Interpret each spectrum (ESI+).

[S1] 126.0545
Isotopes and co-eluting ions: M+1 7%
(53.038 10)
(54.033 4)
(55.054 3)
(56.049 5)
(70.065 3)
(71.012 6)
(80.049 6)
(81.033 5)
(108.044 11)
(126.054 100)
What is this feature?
The ion is C6H8NO2+. Confidence 1.00. It comes off at 3.1 min. Energy setting: 35.

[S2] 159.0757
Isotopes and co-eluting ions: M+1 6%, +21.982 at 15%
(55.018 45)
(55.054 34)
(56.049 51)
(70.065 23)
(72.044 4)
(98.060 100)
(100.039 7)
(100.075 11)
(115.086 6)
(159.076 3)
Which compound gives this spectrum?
The ion is C6H11N2O3+. Confidence 0.99. It comes off at 3.1 min. Energy setting: 35.
Ranked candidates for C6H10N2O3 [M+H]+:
(5-oxopyrrolidin-2-yl)methylcarbamic acid, O=C(O)NCC1CCC(=O)N1: 8%
3-(2-oxo-1,3-oxazolidin-5-yl)propanamide, NC(=O)CCC1CNC(=O)O1: 5%
(6-oxopiperidin-3-yl)carbamic acid, O=C(O)NC1CCC(=O)NC1: 3%
something else: 84%

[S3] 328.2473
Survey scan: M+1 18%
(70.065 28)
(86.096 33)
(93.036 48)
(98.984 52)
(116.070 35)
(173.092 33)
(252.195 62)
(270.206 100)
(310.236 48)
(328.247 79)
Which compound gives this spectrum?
Fragments: 310.236 C18H32NO3+, 270.206 C15H28NO3+, 252.195 C15H26NO2+. The ion is C18H34NO4+. Confidence 0.98. It comes off at 3.2 min. Energy setting: 35.

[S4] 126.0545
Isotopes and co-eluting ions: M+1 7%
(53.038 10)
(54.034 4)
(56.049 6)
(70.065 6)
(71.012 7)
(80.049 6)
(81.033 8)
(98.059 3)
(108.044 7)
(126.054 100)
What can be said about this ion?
The ion is C6H8NO2+. May be an in-source fragment. Confidence 1.00. It comes off at 3.2 min. Energy setting: 35.

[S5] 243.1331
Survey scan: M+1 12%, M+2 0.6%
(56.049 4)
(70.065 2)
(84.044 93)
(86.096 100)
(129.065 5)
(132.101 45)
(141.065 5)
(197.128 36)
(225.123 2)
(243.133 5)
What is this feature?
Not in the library, but it fragments like Pyroglutamylvaline (CC(C)C(NC(=O)C1CCC(=O)N1)C(=O)O) offset by +14.0157 = +CH2. Likely C11H18N2O4, observed as [M+H]+. Suggests one more CH2 (methylated form or homolog). The link is tentative. It comes off at 3.2 min. Energy setting: 35.

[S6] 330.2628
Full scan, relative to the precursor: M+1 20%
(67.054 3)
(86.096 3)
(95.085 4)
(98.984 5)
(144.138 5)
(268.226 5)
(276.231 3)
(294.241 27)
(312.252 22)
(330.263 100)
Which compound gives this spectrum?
Fragments: 312.252 C18H34NO3+, 294.241 C18H32NO2+. Likely formula C18H35NO4 ([M+H]+, ion C18H36NO4+). Confidence 0.73. It comes off at 3.2 min. Energy setting: 35.

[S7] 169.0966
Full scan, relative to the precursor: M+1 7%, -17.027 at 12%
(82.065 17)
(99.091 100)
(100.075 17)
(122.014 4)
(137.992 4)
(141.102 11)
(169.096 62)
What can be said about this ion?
The ion is C8H13N2O2+. Confidence 1.00. It comes off at 3.2 min. Energy setting: 35.

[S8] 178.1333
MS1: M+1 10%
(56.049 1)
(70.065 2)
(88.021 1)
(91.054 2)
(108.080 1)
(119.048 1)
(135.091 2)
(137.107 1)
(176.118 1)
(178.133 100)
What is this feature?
The ion is C10H16N3+. Confidence 0.99. It comes off at 3.2 min. Energy setting: 35.

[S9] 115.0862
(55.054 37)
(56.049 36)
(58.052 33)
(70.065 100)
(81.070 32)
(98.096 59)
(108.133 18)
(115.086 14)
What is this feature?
Main product ions: 70.065 C4H8N+, 56.049 C3H6N+, 55.054 C4H7+. The ion is C5H11N2O+. Confidence 0.97. It comes off at 3.2 min. Energy setting: 35.
Ranked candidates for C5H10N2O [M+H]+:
1,3-diazepan-2-one, O=C1NCCCCN1: 20%
3-aminopiperidin-2-one, NC1CCCNC1=O: 11%
prolinamide, NC(=O)C1CCCN1: 10%
something else: 59%

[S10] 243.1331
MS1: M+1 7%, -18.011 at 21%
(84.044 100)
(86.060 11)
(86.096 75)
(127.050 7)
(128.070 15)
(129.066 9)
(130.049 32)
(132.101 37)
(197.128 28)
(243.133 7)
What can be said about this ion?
Fragment formulas: 197.128 C10H17N2O2+, 132.101 C6H14NO2+, 130.049 C5H8NO3+, 128.070 C6H10NO2+, 86.096 C5H12N+, 84.044 C4H6NO+. The ion is C11H19N2O4+. Likely class: Carboxylic acids and derivatives. Confidence 1.00. It comes off at 3.2 min. Energy setting: 35.

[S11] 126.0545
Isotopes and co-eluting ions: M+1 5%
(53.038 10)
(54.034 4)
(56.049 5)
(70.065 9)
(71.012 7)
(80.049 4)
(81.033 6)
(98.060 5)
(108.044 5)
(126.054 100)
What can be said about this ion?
The ion is C6H8NO2+. Confidence 1.00. It comes off at 3.2 min. Energy setting: 35.

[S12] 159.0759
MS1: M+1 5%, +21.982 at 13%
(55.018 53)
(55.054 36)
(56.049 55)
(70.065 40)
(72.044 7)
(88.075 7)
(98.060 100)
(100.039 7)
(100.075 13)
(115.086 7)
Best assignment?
The ion is C6H11N2O3+. Confidence 0.99. It comes off at 3.2 min. Energy setting: 35.
Ranked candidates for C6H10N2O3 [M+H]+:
(5-oxopyrrolidin-2-yl)methylcarbamic acid, O=C(O)NCC1CCC(=O)N1: 8%
3-(2-oxo-1,3-oxazolidin-5-yl)propanamide, NC(=O)CCC1CNC(=O)O1: 5%
(6-oxopiperidin-3-yl)carbamic acid, O=C(O)NC1CCC(=O)NC1: 3%
something else: 84%

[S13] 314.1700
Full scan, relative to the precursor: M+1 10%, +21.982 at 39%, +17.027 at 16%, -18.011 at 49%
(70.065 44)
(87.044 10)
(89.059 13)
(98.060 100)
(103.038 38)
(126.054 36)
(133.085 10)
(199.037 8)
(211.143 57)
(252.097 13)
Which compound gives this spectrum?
Likely formula C14H23N3O5 ([M+H]+, ion C14H24N3O5+). Confidence 0.95. It comes off at 3.2 min. Energy setting: 35.
Ranked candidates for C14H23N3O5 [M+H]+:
CC(C)CC(NC(=O)C1CCCN1C=O)C(=O)NCC(=O)O (in silico): 8%
CCC(C)C(NC(=O)C1CCCN1C=O)C(=O)NCC(=O)O (in silico): 8%
something else: 84%

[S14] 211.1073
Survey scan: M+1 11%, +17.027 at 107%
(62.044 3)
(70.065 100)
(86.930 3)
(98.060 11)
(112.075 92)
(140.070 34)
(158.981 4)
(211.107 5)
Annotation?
Main product ions: 140.070 C7H10NO2+, 112.075 C6H10NO+, 70.065 C4H8N+. The ion is C10H15N2O3+. Likely class: Carboxylic acids and derivatives. Confidence 0.99. It comes off at 3.2 min. Energy setting: 35.
Ranked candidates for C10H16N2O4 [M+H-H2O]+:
CC(=O)N1CCCC1C(=O)NC(C)C(=O)O (in silico): 15%
something else: 85%

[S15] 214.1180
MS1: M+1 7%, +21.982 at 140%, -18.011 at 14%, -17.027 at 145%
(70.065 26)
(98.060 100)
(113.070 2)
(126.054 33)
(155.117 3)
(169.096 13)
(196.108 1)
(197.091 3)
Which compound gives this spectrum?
Peaks explained: 126.054 C6H8NO2+, 98.060 C5H8NO+. Likely formula C9H15N3O3 ([M+H]+, ion C9H16N3O3+). Likely class: Carboxylic acids and derivatives. Confidence 0.91. It comes off at 3.2 min. Energy setting: 35.
Ranked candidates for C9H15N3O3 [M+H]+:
CC(NC(=O)C1CCCN1C=O)C(N)=O (in silico): 13%
2-[[2-(2-oxopyrrolidin-1-yl)acetyl]amino]propanamide, CC(NC(=O)CN1CCCC1=O)C(N)=O: 8%
something else: 79%

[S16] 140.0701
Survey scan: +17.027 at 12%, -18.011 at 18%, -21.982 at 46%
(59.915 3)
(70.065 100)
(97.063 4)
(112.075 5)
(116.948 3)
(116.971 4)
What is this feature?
The ion is C7H10NO2+. May be an in-source fragment. Confidence 1.00. It comes off at 3.2 min. Energy setting: 35.

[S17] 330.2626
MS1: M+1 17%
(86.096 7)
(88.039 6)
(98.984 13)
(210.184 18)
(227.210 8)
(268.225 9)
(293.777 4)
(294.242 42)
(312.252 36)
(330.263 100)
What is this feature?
The ion is C18H36NO4+. Confidence 1.00. It comes off at 3.3 min. Energy setting: 35.

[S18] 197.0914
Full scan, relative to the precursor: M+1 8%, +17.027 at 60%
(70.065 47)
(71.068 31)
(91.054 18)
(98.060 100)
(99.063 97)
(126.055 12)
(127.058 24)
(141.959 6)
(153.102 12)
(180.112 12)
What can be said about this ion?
The ion is C9H13N2O3+. Another ion of the same compound would help confirm this. Confidence 0.98. It comes off at 3.3 min. Energy setting: 35.

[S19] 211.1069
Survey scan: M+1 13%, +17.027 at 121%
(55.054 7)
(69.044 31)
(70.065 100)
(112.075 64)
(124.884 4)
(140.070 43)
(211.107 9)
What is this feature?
The ion is C10H15N2O3+. Likely class: Carboxylic acids and derivatives. Confidence 0.99. It comes off at 3.3 min. Energy setting: 35.
Ranked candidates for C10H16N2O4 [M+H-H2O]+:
CC(=O)N1CCCC1C(=O)NC(C)C(=O)O (in silico): 15%
something else: 85%

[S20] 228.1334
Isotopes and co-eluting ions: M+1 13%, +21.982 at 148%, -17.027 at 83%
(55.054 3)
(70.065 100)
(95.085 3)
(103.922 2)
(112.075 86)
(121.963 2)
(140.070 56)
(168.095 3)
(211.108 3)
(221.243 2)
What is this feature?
Fragment formulas: 112.075 C6H10NO+, 70.065 C4H8N+. Likely formula C10H17N3O3 ([M+H]+, ion C10H18N3O3+). Likely class: Carboxylic acids and derivatives. Confidence 0.98. It comes off at 3.3 min. Energy setting: 35.
Ranked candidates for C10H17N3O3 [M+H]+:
CC(=O)N1CCCC1C(=O)NC(C)C(N)=O (in silico): 16%
something else: 84%

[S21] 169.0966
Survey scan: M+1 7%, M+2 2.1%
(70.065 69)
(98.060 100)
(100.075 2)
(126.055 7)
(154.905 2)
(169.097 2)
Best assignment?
The ion is C8H13N2O2+. Confidence 1.00. It comes off at 3.3 min. Energy setting: 35.

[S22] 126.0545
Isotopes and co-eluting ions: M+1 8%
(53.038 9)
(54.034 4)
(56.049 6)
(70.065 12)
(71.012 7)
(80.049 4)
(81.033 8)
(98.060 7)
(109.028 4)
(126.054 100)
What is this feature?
The ion is C6H8NO2+. Confidence 1.00. It comes off at 3.3 min. Energy setting: 35.

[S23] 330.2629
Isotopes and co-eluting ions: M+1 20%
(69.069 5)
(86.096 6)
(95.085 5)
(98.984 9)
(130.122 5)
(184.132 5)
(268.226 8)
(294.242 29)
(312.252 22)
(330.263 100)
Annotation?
Likely formula C18H35NO4 ([M+H]+, ion C18H36NO4+). Confidence 0.75. It comes off at 3.3 min. Energy setting: 35.

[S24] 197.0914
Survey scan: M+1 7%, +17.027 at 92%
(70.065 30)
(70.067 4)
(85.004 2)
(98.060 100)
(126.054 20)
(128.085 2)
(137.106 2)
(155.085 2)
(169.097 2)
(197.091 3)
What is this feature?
The ion is C9H13N2O3+. Confidence 0.99. It comes off at 3.3 min. Energy setting: 35.

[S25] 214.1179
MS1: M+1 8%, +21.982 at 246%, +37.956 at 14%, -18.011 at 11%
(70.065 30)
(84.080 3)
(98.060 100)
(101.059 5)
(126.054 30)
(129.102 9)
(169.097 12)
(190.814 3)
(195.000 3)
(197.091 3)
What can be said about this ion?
Likely formula C9H15N3O3 ([M+H]+, ion C9H16N3O3+). Likely class: Carboxylic acids and derivatives. Confidence 0.91. It comes off at 3.4 min. Energy setting: 35.
Ranked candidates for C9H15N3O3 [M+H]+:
CC(NC(=O)C1CCCN1C=O)C(N)=O (in silico): 13%
2-[[2-(2-oxopyrrolidin-1-yl)acetyl]amino]propanamide, CC(NC(=O)CN1CCCC1=O)C(N)=O: 8%
something else: 79%

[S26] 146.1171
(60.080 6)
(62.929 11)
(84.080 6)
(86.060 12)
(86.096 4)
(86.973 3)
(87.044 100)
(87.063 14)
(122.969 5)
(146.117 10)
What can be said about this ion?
The ion is C7H16NO2+. Confidence 1.00. It comes off at 3.4 min. Energy setting: 35.

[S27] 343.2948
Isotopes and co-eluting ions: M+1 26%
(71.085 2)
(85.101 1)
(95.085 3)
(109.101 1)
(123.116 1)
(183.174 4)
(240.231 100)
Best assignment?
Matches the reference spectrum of Lauramidopropyl betaine. Formula C19H39N2O3, ion [M]+, structure CCCCCCCCCCCC(=O)NCCC[N+](C)(C)CC(=O)O. The spectrum does not place double bonds or branches. Compound class: Carboxylic acids and derivatives. It comes off at 3.4 min. Energy setting: 35.

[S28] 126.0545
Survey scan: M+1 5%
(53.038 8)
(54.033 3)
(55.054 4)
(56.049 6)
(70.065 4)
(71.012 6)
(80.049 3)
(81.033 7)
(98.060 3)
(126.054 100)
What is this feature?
The ion is C6H8NO2+. Confidence 1.00. It comes off at 3.4 min. Energy setting: 35.

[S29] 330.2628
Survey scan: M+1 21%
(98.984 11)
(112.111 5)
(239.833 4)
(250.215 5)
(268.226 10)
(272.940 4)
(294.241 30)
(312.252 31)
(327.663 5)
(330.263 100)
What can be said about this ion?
The ion is C18H36NO4+. Confidence 0.97. It comes off at 3.4 min. Energy setting: 35.

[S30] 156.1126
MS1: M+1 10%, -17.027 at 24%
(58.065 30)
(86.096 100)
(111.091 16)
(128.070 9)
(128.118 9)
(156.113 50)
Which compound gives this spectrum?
Assigned ions: 128.118 C6H14N3+, 111.091 C6H11N2+, 86.096 C5H12N+, 58.065 C3H8N+. Likely formula C7H13N3O ([M+H]+, ion C7H14N3O+). Confidence 0.98. It comes off at 3.4 min. Energy setting: 35.

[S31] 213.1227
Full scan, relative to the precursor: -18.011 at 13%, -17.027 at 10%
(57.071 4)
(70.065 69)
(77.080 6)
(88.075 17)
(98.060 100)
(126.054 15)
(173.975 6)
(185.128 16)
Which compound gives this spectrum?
Main product ions: 98.060 C5H8NO+, 70.065 C4H8N+. Likely formula C10H16N2O3 ([M+H]+, ion C10H17N2O3+). Likely class: Carboxylic acids and derivatives. Confidence 0.97. It comes off at 3.4 min. Energy setting: 35.
Ranked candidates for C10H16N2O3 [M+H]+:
2-(morpholine-4-carbonyl)pyrrolidine-1-carbaldehyde, O=CN1CCCC1C(=O)N1CCOCC1: 31%
something else: 69%

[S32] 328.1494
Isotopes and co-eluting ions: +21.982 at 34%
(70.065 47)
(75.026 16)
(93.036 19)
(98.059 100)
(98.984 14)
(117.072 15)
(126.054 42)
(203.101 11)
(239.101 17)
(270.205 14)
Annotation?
Likely formula C14H21N3O6 ([M+H]+, ion C14H22N3O6+). Confidence 0.95. It comes off at 3.4 min. Energy setting: 35.
Ranked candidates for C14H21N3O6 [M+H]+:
CC(NC(=O)C1CC(O)CN1C(=O)C1CCCN1C=O)C(=O)O (in silico): 22%
something else: 78%

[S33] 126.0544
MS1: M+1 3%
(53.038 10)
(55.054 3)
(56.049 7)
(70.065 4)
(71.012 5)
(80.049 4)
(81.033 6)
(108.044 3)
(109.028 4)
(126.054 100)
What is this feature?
The ion is C6H8NO2+. Confidence 1.00. It comes off at 3.4 min. Energy setting: 35.

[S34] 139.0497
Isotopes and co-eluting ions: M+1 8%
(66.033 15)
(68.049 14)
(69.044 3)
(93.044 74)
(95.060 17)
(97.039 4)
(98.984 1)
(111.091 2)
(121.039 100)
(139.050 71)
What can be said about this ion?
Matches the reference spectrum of Urocanic acid. Formula C6H6N2O2, ion [M+H]+, structure O=C(O)C=Cc1cnc[nH]1. Compound class: Azoles. It comes off at 3.4 min. Energy setting: 35.

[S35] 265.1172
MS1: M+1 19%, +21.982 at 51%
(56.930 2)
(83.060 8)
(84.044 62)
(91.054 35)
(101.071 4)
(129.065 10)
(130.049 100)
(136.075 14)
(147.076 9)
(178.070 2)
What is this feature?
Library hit: Phenylacetylglutamine; C13H16N2O4; [M+H]+; N=C(O)CCC(N=C(O)Cc1ccccc1)C(=O)O. Belongs to Organic acids and derivatives > Carboxylic acids and derivatives. It comes off at 3.4 min. Energy setting: 35.

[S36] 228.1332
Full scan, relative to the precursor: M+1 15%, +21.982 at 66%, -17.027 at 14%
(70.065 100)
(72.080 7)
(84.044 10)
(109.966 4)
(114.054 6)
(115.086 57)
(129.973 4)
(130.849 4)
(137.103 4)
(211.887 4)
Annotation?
Fragment formulas: 115.086 C5H11N2O+, 114.054 C5H8NO2+, 84.044 C4H6NO+, 72.080 C4H10N+, 70.065 C4H8N+. Likely formula C10H17N3O3 ([M+H]+, ion C10H18N3O3+). Likely class: Carboxylic acids and derivatives. Confidence 0.97. It comes off at 3.5 min. Energy setting: 35.
Ranked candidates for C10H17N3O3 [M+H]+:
1-[2-(propanoylamino)acetyl]pyrrolidine-2-carboxamide, CCC(=O)NCC(=O)N1CCCC1C(N)=O: 51%
something else: 49%

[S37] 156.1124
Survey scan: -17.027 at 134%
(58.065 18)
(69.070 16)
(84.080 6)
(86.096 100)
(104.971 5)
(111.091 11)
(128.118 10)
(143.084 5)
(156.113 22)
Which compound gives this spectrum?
Assigned ions: 111.091 C6H11N2+, 86.096 C5H12N+, 69.070 C5H9+, 58.065 C3H8N+. Likely formula C7H13N3O ([M+H]+, ion C7H14N3O+). Confidence 0.95. It comes off at 3.5 min. Energy setting: 35.
Ranked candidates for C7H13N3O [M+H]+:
2-amino-4-butan-2-yl-1,4-dihydroimidazol-5-one, CCC(C)C1N=C(N)NC1=O: 12%
something else: 88%

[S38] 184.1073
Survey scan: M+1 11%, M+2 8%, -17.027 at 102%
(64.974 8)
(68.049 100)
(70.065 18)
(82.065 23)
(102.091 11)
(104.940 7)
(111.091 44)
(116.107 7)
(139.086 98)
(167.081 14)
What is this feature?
Likely formula C8H13N3O2 ([M+H]+, ion C8H14N3O2+). Likely class: Carboxylic acids and derivatives. Confidence 0.96. It comes off at 3.5 min. Energy setting: 35.

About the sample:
Mass spectrometer: Obitrap ID-X Tribrid
Method: HILIC, positive ESI, metabolomics
Run type: pooled QC
Run details: material: Bone
Data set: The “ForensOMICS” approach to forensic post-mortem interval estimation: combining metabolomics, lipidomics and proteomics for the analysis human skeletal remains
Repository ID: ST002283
